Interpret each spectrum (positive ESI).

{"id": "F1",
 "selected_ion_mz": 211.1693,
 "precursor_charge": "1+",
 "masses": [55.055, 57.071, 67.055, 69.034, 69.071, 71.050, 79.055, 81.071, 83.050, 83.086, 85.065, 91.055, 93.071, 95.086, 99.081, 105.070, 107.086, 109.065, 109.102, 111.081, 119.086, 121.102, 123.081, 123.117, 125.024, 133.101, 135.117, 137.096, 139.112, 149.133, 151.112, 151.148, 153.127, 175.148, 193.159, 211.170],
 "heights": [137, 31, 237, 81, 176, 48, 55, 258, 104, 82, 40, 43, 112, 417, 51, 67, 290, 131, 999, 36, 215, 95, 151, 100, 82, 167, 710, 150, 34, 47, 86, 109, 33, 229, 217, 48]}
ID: The ion is C13H23O2+. (p = 1.00). Energy setting: 27.5.
Fragment ions: 55.055: C4H7+ loss of C9H16O2 | 67.055: C5H7+ loss of C8H16O2 | 69.034: C4H5O+ loss of C9H18O | 69.071: C5H9+ loss of C8H14O2 | 71.050: C4H7O+ loss of C9H16O | 79.055: C6H7+ loss of C7H16O2 | 81.071: C6H9+ loss of C7H14O2 | 83.050: C5H7O+ loss of C8H16O | 83.086: C6H11+ loss of C7H12O2 | 85.065: C5H9O+ loss of C8H14O | 91.055: C7H7+ loss of C6H16O2 | 93.071: C7H9+ loss of C6H14O2 | 95.086: C7H11+ loss of C6H12O2 | 99.081: C6H11O+ loss of C7H12O | 105.070: C8H9+ loss of C5H14O2 | 107.086: C8H11+ loss of C5H12O2 | 109.065: C7H9O+ loss of C6H14O | 109.102: C8H13+ loss of C5H10O2 | 121.102: C9H13+ loss of C4H10O2 | 123.081: C8H11O+ loss of C5H12O | 123.117: C9H15+ loss of C4H8O2 | 133.101: C10H13+ loss of C3H10O2 | 135.117: C10H15+ loss of C3H8O2 | 137.096: C9H13O+ loss of C4H10O | 149.133: C11H17+ loss of C2H6O2 | 151.112: C10H15O+ loss of C3H8O | 151.148: C11H19+ loss of C2H4O2 | 175.148: C13H19+ loss of 2 H2O | 193.159: C13H21O+ loss of H2O | 211.170: C13H23O2+ precursor

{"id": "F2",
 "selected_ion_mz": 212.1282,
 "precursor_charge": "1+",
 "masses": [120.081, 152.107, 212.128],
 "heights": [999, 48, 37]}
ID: The ion is C11H18NO3+. (p = 0.94). Energy setting: 27.5.
Fragment ions: 120.081: C8H10N+ loss of C3H8O3 | 152.107: C9H14NO+ loss of C2H4O2 | 212.128: C11H18NO3+ precursor

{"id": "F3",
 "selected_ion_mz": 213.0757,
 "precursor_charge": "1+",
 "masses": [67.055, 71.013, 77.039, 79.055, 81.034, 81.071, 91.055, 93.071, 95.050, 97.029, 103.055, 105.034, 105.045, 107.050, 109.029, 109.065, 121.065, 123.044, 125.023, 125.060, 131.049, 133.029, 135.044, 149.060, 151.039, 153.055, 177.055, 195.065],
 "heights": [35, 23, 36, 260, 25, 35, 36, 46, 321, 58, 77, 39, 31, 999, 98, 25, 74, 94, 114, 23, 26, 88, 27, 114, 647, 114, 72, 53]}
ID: The ion is C10H13O5+. (p = 1.00). Energy setting: 27.5.
Fragment ions: 79.055: C6H7+ loss of C4H6O5 | 93.071: C7H9+ loss of C3H4O5 | 95.050: C6H7O+ loss of C4H6O4 | 97.029: C5H5O2+ loss of C5H8O3 | 103.055: C8H7+ loss of C2H6O5 | 107.050: C7H7O+ loss of C3H6O4 | 109.029: C6H5O2+ loss of C4H8O3 | 121.065: C8H9O+ loss of C2H4O4 | 123.044: C7H7O2+ loss of C3H6O3 | 125.023: C6H5O3+ loss of C4H8O2 | 133.029: C8H5O2+ loss of C2H8O3 | 149.060: C9H9O2+ loss of CH2O2 + H2O | 151.039: C8H7O3+ loss of C2H6O2 | 153.055: C8H9O3+ loss of C2H4O2 | 177.055: C10H9O3+ loss of 2 H2O | 195.065: C10H11O4+ loss of H2O

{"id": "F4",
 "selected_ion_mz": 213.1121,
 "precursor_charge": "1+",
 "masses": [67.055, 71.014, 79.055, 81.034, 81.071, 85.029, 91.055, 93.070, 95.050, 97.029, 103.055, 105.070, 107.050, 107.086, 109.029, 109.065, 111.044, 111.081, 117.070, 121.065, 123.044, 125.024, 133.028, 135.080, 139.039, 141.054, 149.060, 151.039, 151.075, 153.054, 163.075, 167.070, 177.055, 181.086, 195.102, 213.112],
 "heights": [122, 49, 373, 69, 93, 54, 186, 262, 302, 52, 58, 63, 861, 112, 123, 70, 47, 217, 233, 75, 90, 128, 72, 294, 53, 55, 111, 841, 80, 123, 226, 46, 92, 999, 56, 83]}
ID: The ion is C11H17O4+. (p = 1.00). Energy setting: 27.5.
Fragment ions: 67.055: C5H7+ loss of C6H10O4 | 71.014: C3H3O2+ loss of C8H14O2 | 79.055: C6H7+ loss of C5H10O4 | 81.034: C5H5O+ loss of C6H12O3 | 81.071: C6H9+ loss of C5H8O4 | 85.029: C4H5O2+ loss of C7H12O2 | 91.055: C7H7+ loss of C4H10O4 | 93.070: C7H9+ loss of C4H8O4 | 95.050: C6H7O+ loss of C5H10O3 | 97.029: C5H5O2+ loss of C6H12O2 | 103.055: C8H7+ loss of C3H10O4 | 105.070: C8H9+ loss of C3H8O4 | 107.050: C7H7O+ loss of C4H10O3 | 107.086: C8H11+ loss of C3H6O4 | 109.029: C6H5O2+ loss of C5H12O2 | 109.065: C7H9O+ loss of C4H8O3 | 111.044: C6H7O2+ loss of C5H10O2 | 111.081: C7H11O+ loss of C4H6O3 | 117.070: C9H9+ loss of C2H8O4 | 121.065: C8H9O+ loss of C3H8O3 | 123.044: C7H7O2+ loss of C4H10O2 | 125.024: C6H5O3+ loss of C5H12O | 133.028: C8H5O2+ loss of C3H12O2 | 135.080: C9H11O+ loss of C2H6O3 | 139.039: C7H7O3+ loss of C4H10O | 141.054: C7H9O3+ loss of C4H8O | 149.060: C9H9O2+ loss of C2H8O2 | 151.039: C8H7O3+ loss of C3H10O | 151.075: C9H11O2+ loss of C2H6O2 | 153.054: C8H9O3+ loss of C3H8O | 163.075: C10H11O2+ loss of CH6O2 | 167.070: C9H11O3+ loss of C2H6O | 181.086: C10H13O3+ loss of CH4O | 195.102: C11H15O3+ loss of H2O | 213.112: C11H17O4+ precursor

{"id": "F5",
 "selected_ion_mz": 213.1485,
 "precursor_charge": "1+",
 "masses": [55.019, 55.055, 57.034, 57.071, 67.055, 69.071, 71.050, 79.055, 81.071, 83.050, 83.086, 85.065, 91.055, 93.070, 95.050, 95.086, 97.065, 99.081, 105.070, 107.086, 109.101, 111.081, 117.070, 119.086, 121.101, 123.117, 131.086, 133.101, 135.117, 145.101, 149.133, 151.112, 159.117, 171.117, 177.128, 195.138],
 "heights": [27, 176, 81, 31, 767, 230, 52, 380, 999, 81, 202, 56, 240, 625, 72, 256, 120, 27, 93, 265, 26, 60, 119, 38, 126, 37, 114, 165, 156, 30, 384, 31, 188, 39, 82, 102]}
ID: The ion is C12H21O3+. (p = 1.00). Energy setting: 27.5.
Possible structures for C12H22O4 [M+H-H2O]+ (probability): 0.13 Dodecanedioic acid, O=C(O)CCCCCCCCCCC(=O)O | 0.87 not listed
Fragment ions: 55.055: C4H7+ loss of C8H14O3 | 57.034: C3H5O+ loss of C9H16O2 | 67.055: C5H7+ loss of C7H14O3 | 69.071: C5H9+ loss of C7H12O3 | 71.050: C4H7O+ loss of C8H14O2 | 79.055: C6H7+ loss of C6H14O3 | 81.071: C6H9+ loss of C6H12O3 | 83.050: C5H7O+ loss of C7H14O2 | 83.086: C6H11+ loss of C6H10O3 | 85.065: C5H9O+ loss of C7H12O2 | 91.055: C7H7+ loss of C5H14O3 | 93.070: C7H9+ loss of C5H12O3 | 95.050: C6H7O+ loss of C6H14O2 | 95.086: C7H11+ loss of C5H10O3 | 97.065: C6H9O+ loss of C6H12O2 | 105.070: C8H9+ loss of C4H12O3 | 107.086: C8H11+ loss of C4H10O3 | 111.081: C7H11O+ loss of C5H10O2 | 117.070: C9H9+ loss of C3H12O3 | 121.101: C9H13+ loss of C3H8O3 | 131.086: C10H11+ loss of C2H10O3 | 133.101: C10H13+ loss of C2H8O3 | 135.117: C10H15+ loss of C2H6O3 | 149.133: C11H17+ loss of CH2O2 + H2O | 159.117: C12H15+ loss of 3 H2O | 177.128: C12H17O+ loss of 2 H2O | 195.138: C12H19O2+ loss of H2O
